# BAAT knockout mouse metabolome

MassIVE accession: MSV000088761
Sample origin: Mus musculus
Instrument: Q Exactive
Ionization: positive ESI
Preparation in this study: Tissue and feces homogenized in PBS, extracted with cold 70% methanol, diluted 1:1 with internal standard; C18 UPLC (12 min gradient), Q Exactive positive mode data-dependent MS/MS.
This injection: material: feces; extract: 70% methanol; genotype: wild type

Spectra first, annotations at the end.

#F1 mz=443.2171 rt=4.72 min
70.065 | 45 <C4H8N+>; 72.081 | 149 <C4H10N+>; 89.038 | 71 <C7H5+>; 117.033 | 245 <C8H5O+>; 137.060 | 112 <C8H9O2+>; 145.028 | 634 <C9H5O2+>; 148.112 | 182 <C10H14N+>; 149.059 | 102 <C9H9O2+>; 177.054 | 1000 <C10H9O3+>; 250.143 | 143 <C14H20NO3+>; 267.169 | 417 <C14H23N2O3+>; 345.182 | 113; 443.212 | 127 <C24H31N2O6+ (precursor)>
#F2 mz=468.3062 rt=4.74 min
55.054 | 46 <C4H7+>; 67.054 | 64 <C5H7+>; 81.070 | 43 <C6H9+>; 83.060 | 93 <C4H7N2+>; 93.045 | 50 <C5H5N2+>; 95.060 | 89 <C5H7N2+>; 110.071 | 1000 <C5H8N3+>; 156.077 | 422 <C6H10N3O2+>; 422.300 | 49 <C23H40N3O4+>; 468.306 | 903 <C24H42N3O6+ (precursor)>
#F3 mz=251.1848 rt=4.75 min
57.034 | 66 <C3H5O+>; 59.049 | 1000 <C3H7O+>; 67.054 | 84 <C5H7+>; 79.054 | 90 <C6H7+>; 81.033 | 211 <C5H5O+>; 81.070 | 156 <C6H9+>; 91.054 | 107 <C7H7+>; 91.061 | 64; 93.070 | 65 <C7H9+>; 95.049 | 170 <C6H7O+>; 95.085 | 61 <C7H11+>; 105.070 | 79 <C8H9+>; 107.085 | 60 <C8H11+>; 117.091 | 170 <C6H13O2+>; 119.085 | 60 <C9H11+>; 131.085 | 76 <C10H11+>; 145.101 | 66; 233.153 | 104
#F4 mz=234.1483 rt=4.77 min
59.049 | 144 <C3H7O+>; 120.080 | 38 <C8H10N+>; 122.060 | 34 <C7H8NO+>; 131.049 | 42 <C9H7O+>; 137.083 | 80 <C8H11NO+•>; 147.069 | 49; 148.076 | 255 <C9H10NO+>; 162.091 | 55 <C10H12NO+>; 163.099 | 44 <C10H13NO+•>; 164.108 | 39; 176.107 | 205 <C11H14NO+>; 188.106 | 127 <C12H14NO+>; 192.102 | 44 <C11H14NO2+>; 192.138 | 227 <C12H18NO+>; 201.114 | 39 <C13H15NO+•>; 204.101 | 36 <C12H14NO2+>; 216.138 | 237 <C14H18NO+>; 234.148 | 1000 <C14H20NO2+ (precursor)>
#F5 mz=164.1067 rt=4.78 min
58.029 | 31 <C2H4NO+>; 79.054 | 24 <C6H7+>; 95.085 | 35 <C7H11+>; 105.070 | 66 <C8H9+>; 106.065 | 17 <C7H8N+>; 107.085 | 52 <C8H11+>; 108.057 | 16; 119.086 | 20 <C9H11+>; 120.081 | 34 <C8H10N+>; 121.088 | 144 <C8H11N+•>; 123.080 | 93 <C8H11O+>; 131.073 | 9; 132.081 | 208 <C9H10N+>; 136.075 | 29 <C8H10NO+>; 146.096 | 227 <C10H12N+>; 147.104 | 59 <C10H13N+•>; 164.107 | 1000 <C10H14NO+ (precursor)>

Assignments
F1 (443.2171): Composition C24H31N2O6+; not identified further.
F2 (468.3062): Ion C24H42N3O6+, likely [M+H]+ of C24H41N3O6; structure open.
F3 (251.1848): Ion C12H27O5+, likely [M+H]+ of C12H26O5; structure open.
Structure candidates for C12H26O5 [M+H]+, most likely first: Tetrapropylene glycol, CC(O)COC(C)COC(C)COC(C)CO, p=45% | CCC(O)OC(C)COCC(C)OC(O)CC, p=4% | not listed, p=51%
F4 (234.1483): Composition C14H20NO2+; not identified further.
F5 (164.1067): Composition C10H14NO+; not identified further.
